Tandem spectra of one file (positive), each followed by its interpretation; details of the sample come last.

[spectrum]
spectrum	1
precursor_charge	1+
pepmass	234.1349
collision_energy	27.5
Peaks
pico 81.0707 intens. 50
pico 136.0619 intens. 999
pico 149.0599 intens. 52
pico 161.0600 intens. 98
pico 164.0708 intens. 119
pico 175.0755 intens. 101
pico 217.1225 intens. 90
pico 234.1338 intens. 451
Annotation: Ion C11H16N5O+, likely [M+H]+ of C11H15N5O; structure open. Class: Imidazopyrimidines. Estimated probability 0.92.
Assigned peaks: m/z 234.1338 C11H16N5O+ precursor; m/z 136.0619 C5H6N5+; m/z 81.0707 C6H9+
Structure candidates for C11H15N5O [M+H]+, most likely first: 9-(5-ethyloxolan-2-yl)purin-6-amine, CCC1CCC(n2cnc3c(N)ncnc32)O1 4%; 9-[(2R,4S,5R)-4,5-dimethyloxolan-2-yl]purin-6-amine, CC1CC(n2cnc3c(N)ncnc32)OC1C 4%; 9-[(5R)-3,5-dimethyloxolan-2-yl]purin-6-amine, CC1CC(C)C(n2cnc3c(N)ncnc32)O1 3%; other 89%

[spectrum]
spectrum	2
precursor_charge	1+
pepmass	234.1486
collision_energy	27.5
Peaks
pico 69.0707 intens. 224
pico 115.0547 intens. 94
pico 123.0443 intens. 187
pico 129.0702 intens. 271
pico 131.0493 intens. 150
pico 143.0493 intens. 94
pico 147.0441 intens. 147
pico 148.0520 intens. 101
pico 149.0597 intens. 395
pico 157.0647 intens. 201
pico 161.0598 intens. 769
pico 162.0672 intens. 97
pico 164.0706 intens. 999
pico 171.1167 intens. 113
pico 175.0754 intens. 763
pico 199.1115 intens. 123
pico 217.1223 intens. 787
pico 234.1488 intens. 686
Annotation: Ion formula C14H20NO2+; adduct and structure open. Estimated probability 1.00.
Assigned peaks: m/z 234.1488 C14H20NO2+ precursor; m/z 217.1223 C14H17O2+; m/z 199.1115 C14H15O+; m/z 175.0754 C11H11O2+; m/z 171.1167 C13H15+; m/z 164.0706 C9H10NO2+; m/z 161.0598 C10H9O2+; m/z 157.0647 C11H9O+; m/z 149.0597 C9H9O2+; m/z 148.0520 C9H8O2+•; m/z 147.0441 C9H7O2+; m/z 131.0493 C9H7O+; m/z 129.0702 C10H9+; m/z 123.0443 C7H7O2+; m/z 115.0547 C9H7+; m/z 69.0707 C5H9+

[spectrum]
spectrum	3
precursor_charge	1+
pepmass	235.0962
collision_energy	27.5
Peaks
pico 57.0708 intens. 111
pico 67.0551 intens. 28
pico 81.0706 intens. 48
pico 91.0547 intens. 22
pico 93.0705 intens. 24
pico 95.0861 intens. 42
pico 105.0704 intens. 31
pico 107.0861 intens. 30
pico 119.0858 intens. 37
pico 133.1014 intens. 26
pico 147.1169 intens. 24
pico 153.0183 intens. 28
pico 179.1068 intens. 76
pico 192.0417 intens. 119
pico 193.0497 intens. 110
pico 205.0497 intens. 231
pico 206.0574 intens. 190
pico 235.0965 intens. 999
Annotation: Ion C13H15O4+, likely [M+H]+ of C13H14O4; structure open. Estimated probability 0.97.
Assigned peaks: m/z 235.0965 C13H15O4+ precursor; m/z 206.0574 C11H10O4+•; m/z 205.0497 C11H9O4+; m/z 193.0497 C10H9O4+; m/z 192.0417 C10H8O4+•; m/z 179.1068 C11H15O2+; m/z 153.0183 C7H5O4+; m/z 147.1169 C11H15+; m/z 133.1014 C10H13+; m/z 119.0858 C9H11+; m/z 107.0861 C8H11+; m/z 105.0704 C8H9+; m/z 95.0861 C7H11+; m/z 93.0705 C7H9+; m/z 91.0547 C7H7+; m/z 81.0706 C6H9+; m/z 67.0551 C5H7+; m/z 57.0708 C4H9+
Structure candidates for C13H14O4 [M+H]+, most likely first: CCC(C)c1cc(=O)c2cc(O)cc(O)c2o1 16%; 2H-1-Benzopyran-2-one, 5,7-dihydroxy-4-methyl-3-propyl-, CCCc1c(C)c2c(O)cc(O)cc2oc1=O 14%; 2-[(2S)-butan-2-yl]-5,7-dihydroxychromen-4-one, CCC(C)c1cc(=O)c2c(O)cc(O)cc2o1 8%; 4-butan-2-yl-6,7-dihydroxychromen-2-one, CCC(C)c1cc(=O)oc2cc(O)c(O)cc12 5%; other 57%

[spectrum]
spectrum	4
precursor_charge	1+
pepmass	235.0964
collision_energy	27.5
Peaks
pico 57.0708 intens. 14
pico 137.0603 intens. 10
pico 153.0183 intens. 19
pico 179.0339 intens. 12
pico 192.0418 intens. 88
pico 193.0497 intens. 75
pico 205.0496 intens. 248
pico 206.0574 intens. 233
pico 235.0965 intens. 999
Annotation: Ion formula C13H15O4+; adduct and structure open. Estimated probability 1.00.
Assigned peaks: m/z 235.0965 C13H15O4+ precursor; m/z 206.0574 C11H10O4+•; m/z 205.0496 C11H9O4+; m/z 193.0497 C10H9O4+; m/z 192.0418 C10H8O4+•; m/z 179.0339 C9H7O4+; m/z 153.0183 C7H5O4+; m/z 137.0603 C8H9O2+; m/z 57.0708 C4H9+

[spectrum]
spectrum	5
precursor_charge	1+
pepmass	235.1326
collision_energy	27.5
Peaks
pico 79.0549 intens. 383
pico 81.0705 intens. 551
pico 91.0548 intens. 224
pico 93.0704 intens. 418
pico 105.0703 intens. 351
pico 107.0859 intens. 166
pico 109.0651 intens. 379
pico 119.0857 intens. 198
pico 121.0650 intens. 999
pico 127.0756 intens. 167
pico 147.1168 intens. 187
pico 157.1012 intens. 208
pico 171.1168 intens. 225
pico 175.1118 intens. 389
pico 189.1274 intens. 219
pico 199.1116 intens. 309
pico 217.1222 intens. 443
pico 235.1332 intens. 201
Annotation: Ion formula C14H19O3+; adduct and structure open. Estimated probability 1.00.
Assigned peaks: m/z 235.1332 C14H19O3+ precursor; m/z 217.1222 C14H17O2+; m/z 199.1116 C14H15O+; m/z 189.1274 C13H17O+; m/z 175.1118 C12H15O+; m/z 171.1168 C13H15+; m/z 157.1012 C12H13+; m/z 147.1168 C11H15+; m/z 127.0756 C7H11O2+; m/z 121.0650 C8H9O+; m/z 119.0857 C9H11+; m/z 109.0651 C7H9O+; m/z 107.0859 C8H11+; m/z 105.0703 C8H9+; m/z 93.0704 C7H9+; m/z 91.0548 C7H7+; m/z 81.0705 C6H9+; m/z 79.0549 C6H7+

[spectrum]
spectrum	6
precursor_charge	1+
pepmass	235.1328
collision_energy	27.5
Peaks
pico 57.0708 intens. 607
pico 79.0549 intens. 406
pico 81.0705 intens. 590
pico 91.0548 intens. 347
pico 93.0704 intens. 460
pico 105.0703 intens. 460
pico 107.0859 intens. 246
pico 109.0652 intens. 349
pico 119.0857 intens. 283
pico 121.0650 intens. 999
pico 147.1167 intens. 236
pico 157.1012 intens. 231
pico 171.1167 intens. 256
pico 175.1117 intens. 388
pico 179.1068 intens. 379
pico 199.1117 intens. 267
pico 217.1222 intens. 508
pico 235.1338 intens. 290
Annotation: Ion formula C14H19O3+; adduct and structure open. Estimated probability 1.00.
Assigned peaks: m/z 235.1338 C14H19O3+ precursor; m/z 217.1222 C14H17O2+; m/z 199.1117 C14H15O+; m/z 179.1068 C11H15O2+; m/z 175.1117 C12H15O+; m/z 171.1167 C13H15+; m/z 157.1012 C12H13+; m/z 147.1167 C11H15+; m/z 121.0650 C8H9O+; m/z 119.0857 C9H11+; m/z 109.0652 C7H9O+; m/z 107.0859 C8H11+; m/z 105.0703 C8H9+; m/z 93.0704 C7H9+; m/z 91.0548 C7H7+; m/z 81.0705 C6H9+; m/z 79.0549 C6H7+; m/z 57.0708 C4H9+

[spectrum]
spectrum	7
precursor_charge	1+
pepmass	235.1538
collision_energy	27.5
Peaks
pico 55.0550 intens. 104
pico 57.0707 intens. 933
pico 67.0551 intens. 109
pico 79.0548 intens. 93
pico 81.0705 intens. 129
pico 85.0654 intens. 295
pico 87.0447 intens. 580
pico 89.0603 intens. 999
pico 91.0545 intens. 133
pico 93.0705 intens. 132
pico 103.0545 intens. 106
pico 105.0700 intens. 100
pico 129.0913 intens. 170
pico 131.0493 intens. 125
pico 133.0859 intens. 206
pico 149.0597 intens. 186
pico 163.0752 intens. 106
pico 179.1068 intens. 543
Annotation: Ion C11H23O5+, likely [M+H]+ of C11H22O5; structure open. Estimated probability 0.97.
Assigned peaks: m/z 133.0859 C6H13O3+; m/z 129.0913 C7H13O2+; m/z 105.0700 C8H9+; m/z 103.0545 C8H7+; m/z 93.0705 C7H9+; m/z 91.0545 C7H7+; m/z 89.0603 C4H9O2+; m/z 87.0447 C4H7O2+; m/z 85.0654 C5H9O+; m/z 81.0705 C6H9+; m/z 79.0548 C6H7+; m/z 67.0551 C5H7+; m/z 57.0707 C4H9+; m/z 55.0550 C4H7+
Structure candidates for C11H22O5 [M+H]+, most likely first: 2-[2-[2-(2-prop-2-enoxyethoxy)ethoxy]ethoxy]ethanol, C=CCOCCOCCOCCOCCO 7%; 2-[2-[2-(2-prop-1-en-2-yloxyethoxy)ethoxy]ethoxy]ethanol, C=C(C)OCCOCCOCCOCCO 4%; other 89%

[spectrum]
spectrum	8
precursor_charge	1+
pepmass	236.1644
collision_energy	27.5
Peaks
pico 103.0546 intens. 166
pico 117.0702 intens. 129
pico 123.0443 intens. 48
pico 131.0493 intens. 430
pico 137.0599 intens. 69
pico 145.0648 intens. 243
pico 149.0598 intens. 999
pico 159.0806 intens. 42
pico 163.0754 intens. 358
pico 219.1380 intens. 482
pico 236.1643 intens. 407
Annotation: Ion formula C14H22NO2+; adduct and structure open. Class: Tetrahydroisoquinolines. Estimated probability 1.00.
Assigned peaks: m/z 236.1643 C14H22NO2+ precursor; m/z 219.1380 C14H19O2+; m/z 163.0754 C10H11O2+; m/z 159.0806 C11H11O+; m/z 149.0598 C9H9O2+; m/z 137.0599 C8H9O2+; m/z 123.0443 C7H7O2+; m/z 117.0702 C9H9+; m/z 103.0546 C8H7+

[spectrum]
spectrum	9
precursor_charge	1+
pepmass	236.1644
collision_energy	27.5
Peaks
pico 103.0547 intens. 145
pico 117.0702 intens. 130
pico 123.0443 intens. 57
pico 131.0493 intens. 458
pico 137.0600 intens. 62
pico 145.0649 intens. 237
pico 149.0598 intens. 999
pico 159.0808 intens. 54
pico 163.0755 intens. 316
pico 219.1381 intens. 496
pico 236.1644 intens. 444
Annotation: Ion formula C14H22NO2+; adduct and structure open. Class: Tetrahydroisoquinolines. Estimated probability 1.00.
Assigned peaks: m/z 236.1644 C14H22NO2+ precursor; m/z 219.1381 C14H19O2+; m/z 163.0755 C10H11O2+; m/z 159.0808 C11H11O+; m/z 149.0598 C9H9O2+; m/z 137.0600 C8H9O2+; m/z 123.0443 C7H7O2+; m/z 117.0702 C9H9+; m/z 103.0547 C8H7+

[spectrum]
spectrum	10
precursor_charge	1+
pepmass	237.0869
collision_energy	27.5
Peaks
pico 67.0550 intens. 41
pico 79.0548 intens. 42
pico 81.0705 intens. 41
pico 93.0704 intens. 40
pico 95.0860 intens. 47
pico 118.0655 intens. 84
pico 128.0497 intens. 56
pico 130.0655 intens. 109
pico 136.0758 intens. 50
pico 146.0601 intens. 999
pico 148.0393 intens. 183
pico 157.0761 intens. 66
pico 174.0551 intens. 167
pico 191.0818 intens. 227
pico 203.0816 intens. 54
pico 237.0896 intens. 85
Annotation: Ion C11H13N2O4+, likely [M+H]+ of C11H12N2O4; structure open. Estimated probability 0.91.
Assigned peaks: m/z 237.0896 C11H13N2O4+ precursor; m/z 191.0818 C10H11N2O2+; m/z 174.0551 C10H8NO2+; m/z 157.0761 C10H9N2+; m/z 148.0393 C8H6NO2+; m/z 146.0601 C9H8NO+; m/z 136.0758 C8H10NO+; m/z 130.0655 C9H8N+; m/z 128.0497 C9H6N+; m/z 118.0655 C8H8N+; m/z 95.0860 C7H11+; m/z 93.0704 C7H9+; m/z 81.0705 C6H9+; m/z 79.0548 C6H7+; m/z 67.0550 C5H7+
Structure candidates for C11H12N2O4 [M+H]+, most likely first: O=C(O)C1CC2(OO)c3ccccc3NC2N1 21%; NC(CC12OOC1Nc1ccccc12)C(=O)O 11%; Formylkynurenine, NC(CC(=O)c1ccccc1NC=O)C(=O)O 8%; O=C(O)C1CC2c3ccccc3N(O)C2(O)N1 7%; 2-amino-3-[(3S)-3-hydroperoxyindol-3-yl]propanoic acid, NC(CC1(OO)C=Nc2ccccc21)C(=O)O 6%; other 47%

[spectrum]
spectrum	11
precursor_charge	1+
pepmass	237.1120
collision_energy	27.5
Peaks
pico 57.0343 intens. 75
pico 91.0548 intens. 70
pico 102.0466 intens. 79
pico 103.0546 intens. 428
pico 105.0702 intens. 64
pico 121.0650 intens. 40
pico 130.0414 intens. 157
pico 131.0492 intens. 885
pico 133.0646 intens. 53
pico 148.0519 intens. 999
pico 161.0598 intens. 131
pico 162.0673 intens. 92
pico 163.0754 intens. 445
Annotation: Ion formula C13H17O4+; adduct and structure open. Estimated probability 1.00.
Assigned peaks: m/z 163.0754 C10H11O2+; m/z 161.0598 C10H9O2+; m/z 148.0519 C9H8O2+•; m/z 133.0646 C9H9O+; m/z 131.0492 C9H7O+; m/z 130.0414 C9H6O+•; m/z 121.0650 C8H9O+; m/z 105.0702 C8H9+; m/z 103.0546 C8H7+; m/z 91.0548 C7H7+; m/z 57.0343 C3H5O+

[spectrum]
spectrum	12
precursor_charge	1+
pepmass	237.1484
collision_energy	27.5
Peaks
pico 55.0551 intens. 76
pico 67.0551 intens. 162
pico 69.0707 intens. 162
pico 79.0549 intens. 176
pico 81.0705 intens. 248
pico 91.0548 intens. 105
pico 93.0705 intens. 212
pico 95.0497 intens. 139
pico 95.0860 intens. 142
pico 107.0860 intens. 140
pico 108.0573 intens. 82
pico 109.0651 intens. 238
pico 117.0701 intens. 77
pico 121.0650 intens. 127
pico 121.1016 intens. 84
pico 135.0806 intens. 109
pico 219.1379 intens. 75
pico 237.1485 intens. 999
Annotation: Ion formula C14H21O3+; adduct and structure open. Estimated probability 1.00.
Assigned peaks: m/z 237.1485 C14H21O3+ precursor; m/z 219.1379 C14H19O2+; m/z 135.0806 C9H11O+; m/z 121.1016 C9H13+; m/z 121.0650 C8H9O+; m/z 117.0701 C9H9+; m/z 109.0651 C7H9O+; m/z 108.0573 C7H8O+•; m/z 107.0860 C8H11+; m/z 95.0860 C7H11+; m/z 95.0497 C6H7O+; m/z 93.0705 C7H9+; m/z 91.0548 C7H7+; m/z 81.0705 C6H9+; m/z 79.0549 C6H7+; m/z 69.0707 C5H9+; m/z 67.0551 C5H7+; m/z 55.0551 C4H7+

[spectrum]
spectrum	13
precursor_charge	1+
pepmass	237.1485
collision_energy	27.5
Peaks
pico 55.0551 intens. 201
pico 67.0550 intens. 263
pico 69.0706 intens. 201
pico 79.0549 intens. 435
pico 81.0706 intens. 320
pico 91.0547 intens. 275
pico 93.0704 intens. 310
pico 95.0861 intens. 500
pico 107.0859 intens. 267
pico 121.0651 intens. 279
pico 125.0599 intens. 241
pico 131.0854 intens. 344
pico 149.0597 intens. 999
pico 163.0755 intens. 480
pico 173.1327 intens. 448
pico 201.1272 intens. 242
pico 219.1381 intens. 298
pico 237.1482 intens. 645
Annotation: Ion C14H21O3+, likely [M+H]+ of C14H20O3; structure open. Estimated probability 0.82.
Assigned peaks: m/z 237.1482 C14H21O3+ precursor; m/z 219.1381 C14H19O2+; m/z 201.1272 C14H17O+; m/z 173.1327 C13H17+; m/z 163.0755 C10H11O2+; m/z 149.0597 C9H9O2+; m/z 131.0854 C10H11+; m/z 125.0599 C7H9O2+; m/z 121.0651 C8H9O+; m/z 107.0859 C8H11+; m/z 95.0861 C7H11+; m/z 93.0704 C7H9+; m/z 91.0547 C7H7+; m/z 81.0706 C6H9+; m/z 79.0549 C6H7+; m/z 69.0706 C5H9+; m/z 67.0550 C5H7+; m/z 55.0551 C4H7+

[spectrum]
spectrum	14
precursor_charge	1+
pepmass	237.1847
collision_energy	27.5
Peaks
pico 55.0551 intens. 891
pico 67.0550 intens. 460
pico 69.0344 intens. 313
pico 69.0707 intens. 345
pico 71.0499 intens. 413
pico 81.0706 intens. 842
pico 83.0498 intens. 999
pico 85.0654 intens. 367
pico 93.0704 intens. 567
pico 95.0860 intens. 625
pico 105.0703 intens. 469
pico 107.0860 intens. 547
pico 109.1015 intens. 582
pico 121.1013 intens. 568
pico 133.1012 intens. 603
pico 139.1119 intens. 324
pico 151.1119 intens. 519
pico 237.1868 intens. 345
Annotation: Ion formula C15H25O2+; adduct and structure open. Estimated probability 1.00.
Assigned peaks: m/z 237.1868 C15H25O2+ precursor; m/z 151.1119 C10H15O+; m/z 139.1119 C9H15O+; m/z 133.1012 C10H13+; m/z 121.1013 C9H13+; m/z 109.1015 C8H13+; m/z 107.0860 C8H11+; m/z 105.0703 C8H9+; m/z 95.0860 C7H11+; m/z 93.0704 C7H9+; m/z 85.0654 C5H9O+; m/z 83.0498 C5H7O+; m/z 81.0706 C6H9+; m/z 71.0499 C4H7O+; m/z 69.0707 C5H9+; m/z 69.0344 C4H5O+; m/z 67.0550 C5H7+; m/z 55.0551 C4H7+

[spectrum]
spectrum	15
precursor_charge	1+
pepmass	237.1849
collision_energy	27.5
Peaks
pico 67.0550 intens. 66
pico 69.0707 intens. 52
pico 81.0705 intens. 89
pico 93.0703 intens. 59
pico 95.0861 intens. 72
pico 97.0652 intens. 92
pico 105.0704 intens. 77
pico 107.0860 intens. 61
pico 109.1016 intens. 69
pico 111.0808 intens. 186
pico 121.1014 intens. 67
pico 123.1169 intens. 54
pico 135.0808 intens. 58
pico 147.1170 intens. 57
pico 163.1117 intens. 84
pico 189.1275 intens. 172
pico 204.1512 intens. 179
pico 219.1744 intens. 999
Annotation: Ion C15H25O2+, likely [M+H]+ of C15H24O2; structure open. Class: Prenol lipids. Estimated probability 0.96.
Assigned peaks: m/z 219.1744 C15H23O+; m/z 204.1512 C14H20O+•; m/z 189.1275 C13H17O+; m/z 163.1117 C11H15O+; m/z 147.1170 C11H15+; m/z 135.0808 C9H11O+; m/z 123.1169 C9H15+; m/z 121.1014 C9H13+; m/z 111.0808 C7H11O+; m/z 109.1016 C8H13+; m/z 107.0860 C8H11+; m/z 105.0704 C8H9+; m/z 97.0652 C6H9O+; m/z 95.0861 C7H11+; m/z 93.0703 C7H9+; m/z 81.0705 C6H9+; m/z 69.0707 C5H9+; m/z 67.0550 C5H7+
Structure candidates for C15H24O2 [M+H]+, most likely first: CC1=CC2C(CC1=O)C(C)CC(O)C2C(C)C 24%; Carissone, CC1=C2CC(C(C)(C)O)CCC2(C)CCC1=O 21%; 11-hydroxyeremophil-1(10)-en-2-one, CC1CC(=O)C=C2CCC(C(C)(C)O)CC21C 4%; CC1CC(=O)C2=C1CC(C(C)(C)O)CCC2C 3%; other 48%

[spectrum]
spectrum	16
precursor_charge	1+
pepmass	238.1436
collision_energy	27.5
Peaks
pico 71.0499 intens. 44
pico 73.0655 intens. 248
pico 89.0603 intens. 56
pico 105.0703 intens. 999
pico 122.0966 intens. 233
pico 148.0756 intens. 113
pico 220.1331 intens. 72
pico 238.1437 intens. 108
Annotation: Ion C13H20NO3+, likely [M+H]+ of C13H19NO3; structure open. Estimated probability 0.99.
Assigned peaks: m/z 238.1437 C13H20NO3+ precursor; m/z 220.1331 C13H18NO2+; m/z 148.0756 C9H10NO+; m/z 122.0966 C8H12N+; m/z 105.0703 C8H9+; m/z 73.0655 C4H9O+; m/z 71.0499 C4H7O+

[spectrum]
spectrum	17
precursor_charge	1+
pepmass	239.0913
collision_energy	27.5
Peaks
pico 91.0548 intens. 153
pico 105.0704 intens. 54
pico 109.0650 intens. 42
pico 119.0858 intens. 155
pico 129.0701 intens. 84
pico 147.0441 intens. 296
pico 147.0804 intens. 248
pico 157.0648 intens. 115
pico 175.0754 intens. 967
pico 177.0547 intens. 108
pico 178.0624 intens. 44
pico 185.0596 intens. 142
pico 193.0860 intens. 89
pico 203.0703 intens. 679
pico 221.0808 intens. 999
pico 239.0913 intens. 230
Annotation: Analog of Dihydrocitrinone (Cc1c(O)c(C(=O)O)c(O)c2c1C(C)C(C)OC2=O); mass difference -27.9949, -CO. That gives C12H14O5 ([M+H]+). The link is tentative.
Assigned peaks: m/z 239.0913 C12H15O5+ precursor; m/z 221.0808 C12H13O4+; m/z 203.0703 C12H11O3+; m/z 193.0860 C11H13O3+; m/z 185.0596 C12H9O2+; m/z 177.0547 C10H9O3+; m/z 175.0754 C11H11O2+; m/z 157.0648 C11H9O+; m/z 147.0804 C10H11O+; m/z 147.0441 C9H7O2+; m/z 129.0701 C10H9+; m/z 119.0858 C9H11+; m/z 105.0704 C8H9+; m/z 91.0548 C7H7+

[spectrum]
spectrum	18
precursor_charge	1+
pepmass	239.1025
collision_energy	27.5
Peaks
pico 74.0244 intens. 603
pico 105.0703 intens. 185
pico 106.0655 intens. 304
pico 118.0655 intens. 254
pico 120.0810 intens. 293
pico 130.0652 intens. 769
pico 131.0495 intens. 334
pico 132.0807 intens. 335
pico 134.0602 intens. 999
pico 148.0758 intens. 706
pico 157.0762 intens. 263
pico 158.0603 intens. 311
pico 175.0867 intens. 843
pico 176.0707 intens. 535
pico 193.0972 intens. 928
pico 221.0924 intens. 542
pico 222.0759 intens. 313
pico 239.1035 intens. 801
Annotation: Ion C11H15N2O4+, likely [M+H]+ of C11H14N2O4; structure open. Class: Carboxylic acids and derivatives. Estimated probability 0.94.
Assigned peaks: m/z 239.1035 C11H15N2O4+ precursor; m/z 222.0759 C11H12NO4+; m/z 221.0924 C11H13N2O3+; m/z 193.0972 C10H13N2O2+; m/z 176.0707 C10H10NO2+; m/z 175.0867 C10H11N2O+; m/z 158.0603 C10H8NO+; m/z 157.0762 C10H9N2+; m/z 148.0758 C9H10NO+; m/z 134.0602 C8H8NO+; m/z 132.0807 C9H10N+; m/z 131.0495 C9H7O+; m/z 130.0652 C9H8N+; m/z 120.0810 C8H10N+; m/z 118.0655 C8H8N+; m/z 106.0655 C7H8N+; m/z 105.0703 C8H9+; m/z 74.0244 C2H4NO2+
Structure candidates for C11H14N2O4 [M+H]+, most likely first: 4-AHCP, NC(CC1=CCCCc2o[nH]c(=O)c21)C(=O)O 39%; NC(CC1=CCCCc2c1o[nH]c2=O)C(=O)O 9%; NC(CC1=CCCC(O)c2oncc21)C(=O)O (in silico) 5%; other 47%

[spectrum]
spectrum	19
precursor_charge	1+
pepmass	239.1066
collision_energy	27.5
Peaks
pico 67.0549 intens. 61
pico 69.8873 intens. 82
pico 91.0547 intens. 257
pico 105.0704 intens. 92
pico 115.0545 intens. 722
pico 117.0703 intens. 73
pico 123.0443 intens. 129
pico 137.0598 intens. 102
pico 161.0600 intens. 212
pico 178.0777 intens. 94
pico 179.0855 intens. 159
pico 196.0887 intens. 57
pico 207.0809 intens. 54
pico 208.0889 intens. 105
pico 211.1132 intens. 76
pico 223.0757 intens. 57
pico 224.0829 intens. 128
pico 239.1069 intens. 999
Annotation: Ion formula C16H15O2+; adduct and structure open. Estimated probability 1.00.
Assigned peaks: m/z 239.1069 C16H15O2+ precursor; m/z 224.0829 C15H12O2+•; m/z 223.0757 C15H11O2+; m/z 208.0889 C15H12O+•; m/z 207.0809 C15H11O+; m/z 179.0855 C14H11+; m/z 178.0777 C14H10+•; m/z 161.0600 C10H9O2+; m/z 137.0598 C8H9O2+; m/z 123.0443 C7H7O2+; m/z 117.0703 C9H9+; m/z 115.0545 C9H7+; m/z 105.0704 C8H9+; m/z 91.0547 C7H7+; m/z 67.0549 C5H7+

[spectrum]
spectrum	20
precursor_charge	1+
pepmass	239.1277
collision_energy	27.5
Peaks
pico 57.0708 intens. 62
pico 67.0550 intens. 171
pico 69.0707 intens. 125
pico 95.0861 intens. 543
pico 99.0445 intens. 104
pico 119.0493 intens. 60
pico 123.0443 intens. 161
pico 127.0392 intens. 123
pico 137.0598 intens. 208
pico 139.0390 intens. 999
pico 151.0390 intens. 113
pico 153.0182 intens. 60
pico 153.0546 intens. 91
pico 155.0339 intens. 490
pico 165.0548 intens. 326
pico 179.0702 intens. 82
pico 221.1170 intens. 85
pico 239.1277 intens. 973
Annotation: Ion C13H19O4+, likely [M+H]+ of C13H18O4; structure open. Class: Organooxygen compounds. Estimated probability 1.00.
Assigned peaks: m/z 239.1277 C13H19O4+ precursor; m/z 221.1170 C13H17O3+; m/z 179.0702 C10H11O3+; m/z 165.0548 C9H9O3+; m/z 155.0339 C7H7O4+; m/z 153.0546 C8H9O3+; m/z 153.0182 C7H5O4+; m/z 151.0390 C8H7O3+; m/z 139.0390 C7H7O3+; m/z 137.0598 C8H9O2+; m/z 127.0392 C6H7O3+; m/z 123.0443 C7H7O2+; m/z 119.0493 C8H7O+; m/z 99.0445 C5H7O2+; m/z 95.0861 C7H11+; m/z 69.0707 C5H9+; m/z 67.0550 C5H7+; m/z 57.0708 C4H9+
Structure candidates for C13H18O4 [M+H]+, most likely first: 1-(2,4,6-trihydroxyphenyl)heptan-1-one, CCCCCCC(=O)c1c(O)cc(O)cc1O 27%; CC(C)CCCC(=O)c1c(O)cc(O)cc1O (in silico) 9%; other 64%

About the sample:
Source given for the study: Indigofera bungeana
Acquired on: Q Exactive
Dataset: Reference metabolome of Indigofera bungeana, several tissues, redundant spectra removed
